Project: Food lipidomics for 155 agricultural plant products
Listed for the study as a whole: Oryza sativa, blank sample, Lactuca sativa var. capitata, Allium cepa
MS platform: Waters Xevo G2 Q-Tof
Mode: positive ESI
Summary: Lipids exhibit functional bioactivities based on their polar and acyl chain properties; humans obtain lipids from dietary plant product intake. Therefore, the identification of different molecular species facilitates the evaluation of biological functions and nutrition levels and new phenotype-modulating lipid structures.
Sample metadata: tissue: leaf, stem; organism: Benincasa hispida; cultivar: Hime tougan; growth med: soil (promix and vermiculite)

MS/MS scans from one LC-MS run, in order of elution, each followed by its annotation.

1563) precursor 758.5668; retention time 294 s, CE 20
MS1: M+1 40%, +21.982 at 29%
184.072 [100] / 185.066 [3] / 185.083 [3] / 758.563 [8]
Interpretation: [M+H]+ of PC 34:2, C42H80NO8P (rule-based lipid annotation).

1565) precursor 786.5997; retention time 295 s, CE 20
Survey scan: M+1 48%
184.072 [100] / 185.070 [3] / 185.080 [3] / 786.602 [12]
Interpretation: Composition C44H85NO8P+; not identified further. Likely class: Glycerophospholipids. Confidence 1.00.
Peaks: 184.072 = C5H15NO4P+; 786.602 = precursor

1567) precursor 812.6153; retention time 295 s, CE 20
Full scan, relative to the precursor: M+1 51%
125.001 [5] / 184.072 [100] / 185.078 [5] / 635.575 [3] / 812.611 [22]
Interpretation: [M+H]+ of PC 38:3, C46H86NO8P (rule-based lipid annotation). Only the total of carbons and double bonds is known.
Peaks: 125.001 = C2H6O4P+; 812.611 = precursor

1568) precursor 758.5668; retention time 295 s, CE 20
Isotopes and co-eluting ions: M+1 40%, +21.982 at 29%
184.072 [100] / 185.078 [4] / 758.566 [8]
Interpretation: PC 34:2, C42H80NO8P, [M+H]+; phosphatidylcholine by its class-specific fragments.

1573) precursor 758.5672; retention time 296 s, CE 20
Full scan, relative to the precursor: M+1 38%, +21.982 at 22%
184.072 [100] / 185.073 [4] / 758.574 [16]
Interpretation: C42H81NO8P+; most likely C42H80NO8P as [M+H]+. No structure assigned. Likely class: Glycerophospholipids. Confidence 0.93.
Peaks: 184.072 = C5H15NO4P+; 758.574 = precursor

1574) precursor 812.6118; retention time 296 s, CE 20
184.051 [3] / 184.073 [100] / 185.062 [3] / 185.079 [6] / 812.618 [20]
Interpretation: [M+H]+ of PC 38:3, C46H86NO8P (rule-based lipid annotation).
Peaks: 184.073 = C5H15NO4P+; 812.618 = precursor

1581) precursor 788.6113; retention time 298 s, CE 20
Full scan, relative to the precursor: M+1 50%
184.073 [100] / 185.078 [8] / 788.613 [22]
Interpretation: C44H87NO8P+; most likely C44H86NO8P as [M+H]+. No structure assigned. Likely class: Glycerophospholipids. Confidence 0.99.
Peaks: 184.073 = C5H15NO4P+; 788.613 = precursor

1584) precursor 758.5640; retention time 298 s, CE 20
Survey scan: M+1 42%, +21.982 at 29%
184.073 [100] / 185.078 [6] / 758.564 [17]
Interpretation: phosphatidylcholine; PC 34:2; C42H80NO8P; [M+H]+. Sum composition; the individual chains are not resolved.
Peaks: 184.073 = C5H15NO4P+; 758.564 = precursor

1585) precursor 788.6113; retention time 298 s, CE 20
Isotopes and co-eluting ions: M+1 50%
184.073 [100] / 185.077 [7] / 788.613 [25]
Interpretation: C44H87NO8P+; most likely C44H86NO8P as [M+H]+. No structure assigned. Likely class: Glycerophospholipids. Confidence 0.99.
Peaks: 184.073 = C5H15NO4P+

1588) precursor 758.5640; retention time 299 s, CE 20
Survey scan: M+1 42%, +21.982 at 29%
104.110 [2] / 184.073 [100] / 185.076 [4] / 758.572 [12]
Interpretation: Lipid: PC 34:2 (C42H80NO8P, [M+H]+). Only the total of carbons and double bonds is known.
Peaks: 184.073 = C5H15NO4P+; 758.572 = precursor

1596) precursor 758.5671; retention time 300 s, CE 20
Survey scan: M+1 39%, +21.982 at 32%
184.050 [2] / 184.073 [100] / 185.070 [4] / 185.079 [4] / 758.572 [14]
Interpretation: phosphatidylcholine; PC 34:2; C42H80NO8P; [M+H]+.
Peaks: 184.073 = C5H15NO4P+; 758.572 = precursor

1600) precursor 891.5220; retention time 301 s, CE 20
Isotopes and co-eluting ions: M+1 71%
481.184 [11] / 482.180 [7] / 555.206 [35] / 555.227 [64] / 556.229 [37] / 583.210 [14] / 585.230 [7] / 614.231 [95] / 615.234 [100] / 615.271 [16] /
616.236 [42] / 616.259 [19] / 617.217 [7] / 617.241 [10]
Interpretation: No confident match or formula.

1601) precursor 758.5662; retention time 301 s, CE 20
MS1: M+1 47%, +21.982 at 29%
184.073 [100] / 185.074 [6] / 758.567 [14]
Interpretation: C42H81NO8P+; most likely C42H80NO8P as [M+H]+. No structure assigned. Likely class: Glycerophospholipids. Confidence 0.93.
Peaks: 184.073 = C5H15NO4P+; 758.567 = precursor

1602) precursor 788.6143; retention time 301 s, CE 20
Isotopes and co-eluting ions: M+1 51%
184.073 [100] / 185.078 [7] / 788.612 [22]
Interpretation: C44H87NO8P+; most likely C44H86NO8P as [M+H]+. No structure assigned. Likely class: Glycerophospholipids. Confidence 0.99.
Peaks: 184.073 = C5H15NO4P+

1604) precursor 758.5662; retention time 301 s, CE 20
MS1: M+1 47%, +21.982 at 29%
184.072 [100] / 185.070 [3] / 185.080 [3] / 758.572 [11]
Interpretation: PC 34:2, C42H80NO8P, [M+H]+; phosphatidylcholine by its class-specific fragments.
Peaks: 184.072 = C5H15NO4P+; 758.572 = precursor

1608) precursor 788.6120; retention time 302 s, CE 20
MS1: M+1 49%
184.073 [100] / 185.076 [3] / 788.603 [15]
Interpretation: C44H87NO8P+; most likely C44H86NO8P as [M+H]+. No structure assigned. Likely class: Glycerophospholipids. Confidence 0.99.
Peaks: 184.073 = C5H15NO4P+

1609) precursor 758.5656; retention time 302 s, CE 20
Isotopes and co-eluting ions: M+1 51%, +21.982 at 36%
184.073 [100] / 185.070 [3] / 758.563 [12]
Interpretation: Level 3: PC 34:2 | C42H80NO8P | [M+H]+.
Peaks: 184.073 = C5H15NO4P+; 758.563 = precursor

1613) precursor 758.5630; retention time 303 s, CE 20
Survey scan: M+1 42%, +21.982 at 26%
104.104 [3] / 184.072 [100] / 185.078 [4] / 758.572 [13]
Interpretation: PC 34:2, C42H80NO8P, [M+H]+; phosphatidylcholine by its class-specific fragments.

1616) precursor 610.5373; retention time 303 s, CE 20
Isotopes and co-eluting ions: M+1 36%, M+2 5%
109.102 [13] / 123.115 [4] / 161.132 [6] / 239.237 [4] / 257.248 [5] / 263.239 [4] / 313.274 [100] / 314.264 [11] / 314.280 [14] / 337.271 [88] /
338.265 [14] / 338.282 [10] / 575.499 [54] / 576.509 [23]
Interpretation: Head-group and chain ions give diacylglycerol: DG 16:0_18:2, C37H68O5, [M+NH4]+. Double-bond positions are not determined.
Peaks: 109.102 = C8H13+; 161.132 = C12H17+; 239.237 = C16H31O+; 257.248 = C16H33O2+; 313.274 = C19H37O3+; 337.271 = C21H37O3+; 576.509 = C37H68O4+•

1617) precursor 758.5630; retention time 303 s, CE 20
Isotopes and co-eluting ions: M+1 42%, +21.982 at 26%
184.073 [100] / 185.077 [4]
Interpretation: Fragments are those of a phosphatidylcholine. Mass fits PC 34:2, C42H80NO8P, as [M+H]+. Sum composition; the individual chains are not resolved.
Peaks: 184.073 = C5H15NO4P+

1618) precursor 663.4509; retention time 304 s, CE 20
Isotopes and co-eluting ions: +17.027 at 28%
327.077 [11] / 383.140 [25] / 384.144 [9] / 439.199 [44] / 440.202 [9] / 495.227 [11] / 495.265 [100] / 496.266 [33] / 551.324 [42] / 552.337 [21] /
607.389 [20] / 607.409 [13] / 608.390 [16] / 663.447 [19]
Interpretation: [M+H]+, C42H63O4P, CC(C)(C)c1ccc(OP(=O)(Oc2ccc(C(C)(C)C)cc2C(C)(C)C)Oc2ccc(C(C)(C)C)cc2C(C)(C)C)c(C(C)(C)C)c1, Tris(2,4-di-tert-butylphenyl)phosphate [level 2]. Belongs to Organic phosphoric acids and derivatives.
Peaks: 327.077 = C18H16O4P+; 383.140 = C22H24O4P+; 495.265 = C30H40O4P+; 552.337 = C34H49O4P+•; 607.389 = C38H56O4P+ (C4H8 lost); 663.447 = precursor

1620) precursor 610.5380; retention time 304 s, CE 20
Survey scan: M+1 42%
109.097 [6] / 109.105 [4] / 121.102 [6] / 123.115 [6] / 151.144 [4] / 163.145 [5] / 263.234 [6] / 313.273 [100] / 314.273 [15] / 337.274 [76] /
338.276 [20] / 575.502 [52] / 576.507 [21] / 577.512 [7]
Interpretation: Head-group and chain ions give diacylglycerol: DG 16:0_18:2, C37H68O5, [M+NH4]+.
Peaks: 121.102 = C9H13+; 313.273 = C19H37O3+; 337.274 = C21H37O3+; 575.502 = C37H67O4+ (H2O + NH3 lost)

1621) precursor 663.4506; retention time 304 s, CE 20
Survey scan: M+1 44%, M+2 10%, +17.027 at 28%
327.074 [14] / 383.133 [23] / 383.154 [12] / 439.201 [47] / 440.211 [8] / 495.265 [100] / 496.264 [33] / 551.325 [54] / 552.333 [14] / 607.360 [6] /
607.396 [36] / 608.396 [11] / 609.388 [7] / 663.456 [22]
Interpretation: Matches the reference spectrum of Tris(2,4-di-tert-butylphenyl)phosphate. Formula C42H63O4P, ion [M+H]+, structure CC(C)(C)c1ccc(OP(=O)(Oc2ccc(C(C)(C)C)cc2C(C)(C)C)Oc2ccc(C(C)(C)C)cc2C(C)(C)C)c(C(C)(C)C)c1. Stereochemistry is not determined. Belongs to Organic acids and derivatives / Organic phosphoric acids and derivatives.
Peaks: 439.201 = C26H32O4P+; 495.265 = C30H40O4P+; 551.325 = C34H48O4P+; 552.333 = C34H49O4P+•; 608.396 = C38H57O4P+•; 663.456 = precursor

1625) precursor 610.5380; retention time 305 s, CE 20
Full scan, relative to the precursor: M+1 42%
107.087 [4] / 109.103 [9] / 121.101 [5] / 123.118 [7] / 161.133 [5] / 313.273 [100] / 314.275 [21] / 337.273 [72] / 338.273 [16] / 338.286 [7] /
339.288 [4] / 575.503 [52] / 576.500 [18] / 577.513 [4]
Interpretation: DG 16:0_18:2, C37H68O5, [M+NH4]+; diacylglycerol by its class-specific fragments.
Peaks: 121.101 = C9H13+; 161.133 = C12H17+; 313.273 = C19H37O3+; 337.273 = C21H37O3+; 575.503 = C37H67O4+ (H2O + NH3 lost); 576.500 = C36H66NO4+ (CH6O lost)

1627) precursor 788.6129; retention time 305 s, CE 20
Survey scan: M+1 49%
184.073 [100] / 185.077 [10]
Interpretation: PC 36:1, C44H86NO8P, [M+H]+; phosphatidylcholine by its class-specific fragments. Sum composition; the individual chains are not resolved.
Peaks: 184.073 = C5H15NO4P+

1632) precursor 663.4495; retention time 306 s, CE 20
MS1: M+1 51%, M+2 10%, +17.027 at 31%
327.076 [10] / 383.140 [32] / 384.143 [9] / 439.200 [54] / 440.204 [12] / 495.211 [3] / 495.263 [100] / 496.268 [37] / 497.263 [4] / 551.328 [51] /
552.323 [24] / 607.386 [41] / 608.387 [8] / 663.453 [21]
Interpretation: Neutral formula C42H63O4P ([M+H]+); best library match Tris(2,4-di-tert-butylphenyl)phosphate, SMILES O(c1ccc(C(C)(C)C)cc1C(C)(C)C)P(=O)(Oc1ccc(C(C)(C)C)cc1C(C)(C)C)Oc1ccc(C(C)(C)C)cc1C(C)(C)C. Class: Organic acids and derivatives / Organic phosphoric acids and derivatives.
Peaks: 327.076 = C18H16O4P+; 383.140 = C22H24O4P+; 495.263 = C30H40O4P+; 551.328 = C34H48O4P+; 663.453 = precursor

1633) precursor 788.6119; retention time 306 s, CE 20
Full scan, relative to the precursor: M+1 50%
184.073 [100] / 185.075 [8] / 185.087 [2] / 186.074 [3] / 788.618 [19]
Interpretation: PC 36:1, C44H86NO8P, [M+H]+; phosphatidylcholine by its class-specific fragments.
Peaks: 184.073 = C5H15NO4P+; 788.618 = precursor

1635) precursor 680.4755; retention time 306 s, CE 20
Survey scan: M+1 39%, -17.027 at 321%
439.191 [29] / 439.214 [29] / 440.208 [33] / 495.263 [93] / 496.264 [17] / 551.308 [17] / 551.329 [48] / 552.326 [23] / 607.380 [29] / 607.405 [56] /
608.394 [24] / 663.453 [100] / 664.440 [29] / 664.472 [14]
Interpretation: Composition C42H67NO4P+; not identified further. Another ion of the same compound would help confirm this. Confidence 0.97.
Peaks: 440.208 = C26H33O4P+•; 495.263 = C30H40O4P+; 551.329 = C34H48O4P+; 552.326 = C33H47NO4P+; 663.453 = C42H64O4P+ (NH3 lost)

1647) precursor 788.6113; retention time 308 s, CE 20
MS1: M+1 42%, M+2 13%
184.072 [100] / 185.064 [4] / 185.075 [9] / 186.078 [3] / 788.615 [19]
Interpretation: PC 36:1, C44H86NO8P, [M+H]+; phosphatidylcholine by its class-specific fragments.
Peaks: 184.072 = C5H15NO4P+; 788.615 = precursor

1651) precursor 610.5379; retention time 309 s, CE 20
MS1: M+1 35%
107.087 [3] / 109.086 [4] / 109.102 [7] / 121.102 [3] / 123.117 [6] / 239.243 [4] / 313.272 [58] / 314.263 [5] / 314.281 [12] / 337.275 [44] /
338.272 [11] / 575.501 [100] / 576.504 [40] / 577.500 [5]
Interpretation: Lipid: DG 16:0_18:2 (C37H68O5, [M+NH4]+).
Peaks: 109.102 = C8H13+; 123.117 = C9H15+; 313.272 = C19H37O3+; 337.275 = C21H37O3+; 575.501 = C37H67O4+ (H2O + NH3 lost)
